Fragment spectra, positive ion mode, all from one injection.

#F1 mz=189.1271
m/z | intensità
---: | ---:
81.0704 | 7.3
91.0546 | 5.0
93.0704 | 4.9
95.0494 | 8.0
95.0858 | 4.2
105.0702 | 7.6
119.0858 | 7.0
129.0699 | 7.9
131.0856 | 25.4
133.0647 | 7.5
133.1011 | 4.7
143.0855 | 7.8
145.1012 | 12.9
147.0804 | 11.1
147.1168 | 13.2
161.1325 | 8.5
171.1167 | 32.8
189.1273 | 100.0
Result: The ion is C13H17O+. Confidence 1.00. RT = 550 s.
Assigned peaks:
81.0704: C6H9+
91.0546: C7H7+ (loss of C6H10O)
93.0704: C7H9+ (loss of C6H8O)
95.0494: C6H7O+ (loss of C7H10)
95.0858: C7H11+ (loss of C6H6O)
105.0702: C8H9+ (loss of C5H8O)
119.0858: C9H11+ (loss of C4H6O)
129.0699: C10H9+ (loss of C3H8O)
131.0856: C10H11+ (loss of C3H6O)
133.0647: C9H9O+ (loss of C4H8)
133.1011: C10H13+ (loss of C3H4O)
143.0855: C11H11+ (loss of C2H6O)
145.1012: C11H13+ (loss of C2H4O)
147.0804: C10H11O+ (loss of C3H6)
147.1168: C11H15+ (loss of C2H2O)
161.1325: C12H17+ (loss of CO)
171.1167: C13H15+ (loss of H2O)
189.1273: C13H17O+ precursor

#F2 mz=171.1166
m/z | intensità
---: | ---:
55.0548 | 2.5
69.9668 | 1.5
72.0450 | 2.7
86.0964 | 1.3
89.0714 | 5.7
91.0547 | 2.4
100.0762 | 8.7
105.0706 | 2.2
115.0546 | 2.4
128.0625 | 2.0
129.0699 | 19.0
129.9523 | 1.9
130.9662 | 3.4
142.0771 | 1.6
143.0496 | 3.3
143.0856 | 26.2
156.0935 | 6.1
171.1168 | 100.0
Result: The ion is C13H15+. Confidence 0.99. RT = 551 s.
Assigned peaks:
55.0548: C4H7+
91.0547: C7H7+ (loss of C6H8)
105.0706: C8H9+ (loss of C5H6)
115.0546: C9H7+ (loss of C4H8)
129.0699: C10H9+ (loss of C3H6)
143.0856: C11H11+ (loss of C2H4)
156.0935: C12H12+•
171.1168: C13H15+ precursor

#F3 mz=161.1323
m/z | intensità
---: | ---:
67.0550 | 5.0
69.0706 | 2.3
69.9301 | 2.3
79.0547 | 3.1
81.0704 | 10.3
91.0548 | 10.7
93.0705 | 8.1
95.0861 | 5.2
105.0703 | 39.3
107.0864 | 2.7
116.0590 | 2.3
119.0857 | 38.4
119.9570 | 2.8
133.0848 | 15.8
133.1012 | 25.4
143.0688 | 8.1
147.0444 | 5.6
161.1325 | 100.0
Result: The ion is C12H17+. Confidence 0.99. RT = 552 s.
Assigned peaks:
67.0550: C5H7+ (loss of C7H10)
69.0706: C5H9+ (loss of C7H8)
79.0547: C6H7+ (loss of C6H10)
81.0704: C6H9+ (loss of C6H8)
91.0548: C7H7+ (loss of C5H10)
93.0705: C7H9+ (loss of C5H8)
95.0861: C7H11+ (loss of C5H6)
105.0703: C8H9+ (loss of C4H8)
107.0864: C8H11+ (loss of C4H6)
119.0857: C9H11+ (loss of C3H6)
133.1012: C10H13+ (loss of C2H4)
161.1325: C12H17+ precursor

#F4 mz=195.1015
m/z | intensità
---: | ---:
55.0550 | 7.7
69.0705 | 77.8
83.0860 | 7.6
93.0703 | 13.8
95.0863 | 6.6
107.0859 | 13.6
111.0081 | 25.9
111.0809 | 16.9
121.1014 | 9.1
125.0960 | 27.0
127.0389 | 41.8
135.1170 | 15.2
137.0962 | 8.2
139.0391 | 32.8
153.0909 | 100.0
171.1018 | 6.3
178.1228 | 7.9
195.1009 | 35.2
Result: The ion is C11H15O3+. Confidence 0.99. RT = 554 s.
Assigned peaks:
55.0550: C4H7+
69.0705: C5H9+
83.0860: C6H11+
93.0703: C7H9+
95.0863: C7H11+
107.0859: C8H11+ (loss of C3H4O3)
111.0081: C5H3O3+ (loss of C6H12)
111.0809: C7H11O+ (loss of C4H4O2)
121.1014: C9H13+ (loss of C2H2O3)
125.0960: C8H13O+ (loss of C3H2O2)
127.0389: C6H7O3+ (loss of C5H8)
137.0962: C9H13O+ (loss of C2H2O2)
139.0391: C7H7O3+ (loss of C4H8)
153.0909: C9H13O2+ (loss of C2H2O)
195.1009: C11H15O3+ precursor

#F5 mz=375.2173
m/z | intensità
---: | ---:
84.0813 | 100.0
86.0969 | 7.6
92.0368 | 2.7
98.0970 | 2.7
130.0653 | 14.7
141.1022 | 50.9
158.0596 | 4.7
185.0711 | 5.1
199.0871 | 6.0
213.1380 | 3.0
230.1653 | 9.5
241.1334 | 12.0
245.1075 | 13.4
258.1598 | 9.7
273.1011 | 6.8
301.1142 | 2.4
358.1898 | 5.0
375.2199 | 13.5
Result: Ion C23H27N4O+, likely [M+H]+ of C23H26N4O; structure open. Confidence 0.97. RT = 556 s.
Assigned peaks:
84.0813: C5H10N+
86.0969: C5H12N+
130.0653: C9H8N+
141.1022: C7H13N2O+
158.0596: C10H8NO+
185.0711: C11H9N2O+
199.0871: C12H11N2O+
230.1653: C14H20N3+
241.1334: C15H17N2O+
245.1075: C17H13N2+
375.2199: C23H27N4O+ precursor
Structure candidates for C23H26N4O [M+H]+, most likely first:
NCCCCCNC(=O)C(c1c[nH]c2ccccc12)c1c[nH]c2ccccc12 (in silico) 0.12
none of these 0.88

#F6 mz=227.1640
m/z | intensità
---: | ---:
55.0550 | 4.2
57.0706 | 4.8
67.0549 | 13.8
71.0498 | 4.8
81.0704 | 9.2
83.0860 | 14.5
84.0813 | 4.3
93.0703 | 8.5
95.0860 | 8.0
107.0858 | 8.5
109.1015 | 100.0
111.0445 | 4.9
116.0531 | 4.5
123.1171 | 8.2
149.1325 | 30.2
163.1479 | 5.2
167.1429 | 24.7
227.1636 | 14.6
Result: The ion is C13H23O3+. Confidence 0.99. RT = 561 s.
Assigned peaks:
55.0550: C4H7+
57.0706: C4H9+
67.0549: C5H7+
71.0498: C4H7O+
81.0704: C6H9+
83.0860: C6H11+
93.0703: C7H9+
95.0860: C7H11+
107.0858: C8H11+
109.1015: C8H13+
111.0445: C6H7O2+
123.1171: C9H15+
149.1325: C11H17+ (loss of C2H6O3)
163.1479: C12H19+ (loss of CH2O2 + H2O)
167.1429: C11H19O+ (loss of C2H4O2)
227.1636: C13H23O3+ precursor

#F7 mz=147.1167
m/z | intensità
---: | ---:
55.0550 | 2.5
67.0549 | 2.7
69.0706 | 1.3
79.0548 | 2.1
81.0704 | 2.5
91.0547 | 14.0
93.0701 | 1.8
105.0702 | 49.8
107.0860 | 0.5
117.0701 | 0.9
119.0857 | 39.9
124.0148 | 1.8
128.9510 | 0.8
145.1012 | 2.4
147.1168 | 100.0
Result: The ion is C11H15+. Confidence 1.00. RT = 561 s.
Assigned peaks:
55.0550: C4H7+ (loss of C7H8)
67.0549: C5H7+ (loss of C6H8)
79.0548: C6H7+ (loss of C5H8)
81.0704: C6H9+ (loss of C5H6)
91.0547: C7H7+ (loss of C4H8)
105.0702: C8H9+ (loss of C3H6)
119.0857: C9H11+ (loss of C2H4)
147.1168: C11H15+ precursor

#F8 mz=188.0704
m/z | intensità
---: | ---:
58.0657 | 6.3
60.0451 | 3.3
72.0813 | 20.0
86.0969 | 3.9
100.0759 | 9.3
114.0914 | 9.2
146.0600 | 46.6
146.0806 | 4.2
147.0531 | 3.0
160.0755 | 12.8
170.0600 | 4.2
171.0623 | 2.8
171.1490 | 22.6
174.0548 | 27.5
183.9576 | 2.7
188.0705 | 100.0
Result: The ion is C11H10NO2+. Confidence 0.98. RT = 562 s.
Assigned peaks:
146.0600: C9H8NO+ (loss of C2H2O)
160.0755: C10H10NO+ (loss of CO)
170.0600: C11H8NO+ (loss of H2O)
174.0548: C10H8NO2+ (loss of CH2)
188.0705: C11H10NO2+ precursor

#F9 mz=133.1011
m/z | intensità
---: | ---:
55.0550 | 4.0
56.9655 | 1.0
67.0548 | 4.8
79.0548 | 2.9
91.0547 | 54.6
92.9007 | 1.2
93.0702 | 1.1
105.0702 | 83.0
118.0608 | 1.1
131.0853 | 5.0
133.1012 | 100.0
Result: The ion is C10H13+. Confidence 1.00. RT = 563 s.
Assigned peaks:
55.0550: C4H7+ (loss of C6H6)
67.0548: C5H7+ (loss of C5H6)
91.0547: C7H7+ (loss of C3H6)
105.0702: C8H9+ (loss of C2H4)
133.1012: C10H13+ precursor

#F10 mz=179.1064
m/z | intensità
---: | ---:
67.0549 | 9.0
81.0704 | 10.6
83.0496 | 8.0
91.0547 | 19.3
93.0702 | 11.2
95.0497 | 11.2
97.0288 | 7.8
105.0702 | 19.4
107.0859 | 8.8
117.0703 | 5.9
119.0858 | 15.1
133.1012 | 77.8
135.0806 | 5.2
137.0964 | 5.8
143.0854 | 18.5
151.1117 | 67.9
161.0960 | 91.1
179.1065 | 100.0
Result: The ion is C11H15O2+. Confidence 1.00. RT = 563 s.
Assigned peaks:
67.0549: C5H7+
81.0704: C6H9+ (loss of C5H6O2)
83.0496: C5H7O+ (loss of C6H8O)
91.0547: C7H7+ (loss of C4H8O2)
93.0702: C7H9+ (loss of C4H6O2)
95.0497: C6H7O+ (loss of C5H8O)
97.0288: C5H5O2+ (loss of C6H10)
105.0702: C8H9+ (loss of C3H6O2)
107.0859: C8H11+ (loss of C3H4O2)
117.0703: C9H9+ (loss of C2H6O2)
119.0858: C9H11+ (loss of C2H4O2)
133.1012: C10H13+ (loss of CH2O2)
135.0806: C9H11O+ (loss of C2H4O)
137.0964: C9H13O+ (loss of C2H2O)
143.0854: C11H11+ (loss of 2 H2O)
151.1117: C10H15O+ (loss of CO)
161.0960: C11H13O+ (loss of H2O)
179.1065: C11H15O2+ precursor

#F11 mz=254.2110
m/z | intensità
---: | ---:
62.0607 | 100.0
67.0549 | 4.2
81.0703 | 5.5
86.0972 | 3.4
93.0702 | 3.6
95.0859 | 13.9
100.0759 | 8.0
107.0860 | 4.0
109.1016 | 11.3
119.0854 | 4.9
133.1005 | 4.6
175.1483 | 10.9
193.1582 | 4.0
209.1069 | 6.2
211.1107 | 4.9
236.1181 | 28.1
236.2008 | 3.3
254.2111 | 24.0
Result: Fragments are those of a N-acylethanolamine. Mass fits NAE 13:2, C15H27NO2, as [M+H]+. RT = 564 s.
Assigned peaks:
62.0607: C2H8NO+
67.0549: C5H7+
81.0703: C6H9+
95.0859: C7H11+
100.0759: C5H10NO+
107.0860: C8H11+
109.1016: C8H13+
119.0854: C9H11+
175.1483: C13H19+ (loss of C2H9NO2)
254.2111: C15H28NO2+ precursor

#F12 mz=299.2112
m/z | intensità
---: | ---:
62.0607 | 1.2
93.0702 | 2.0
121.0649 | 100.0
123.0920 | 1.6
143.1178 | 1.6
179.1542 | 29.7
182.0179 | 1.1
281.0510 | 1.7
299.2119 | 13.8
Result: The ion is C19H27N2O+. Confidence 0.99. RT = 564 s.
Assigned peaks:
121.0649: C8H9O+
179.1542: C11H19N2+
299.2119: C19H27N2O+ precursor

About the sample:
Sample origin: Caenorhabditis elegans
Mass spectrometer: Q Exactive HF
Sample metadata: material: spent medium (exo-metabolome); method: MS2 acquisition: top5; genotype: wild type (N2)
Dataset: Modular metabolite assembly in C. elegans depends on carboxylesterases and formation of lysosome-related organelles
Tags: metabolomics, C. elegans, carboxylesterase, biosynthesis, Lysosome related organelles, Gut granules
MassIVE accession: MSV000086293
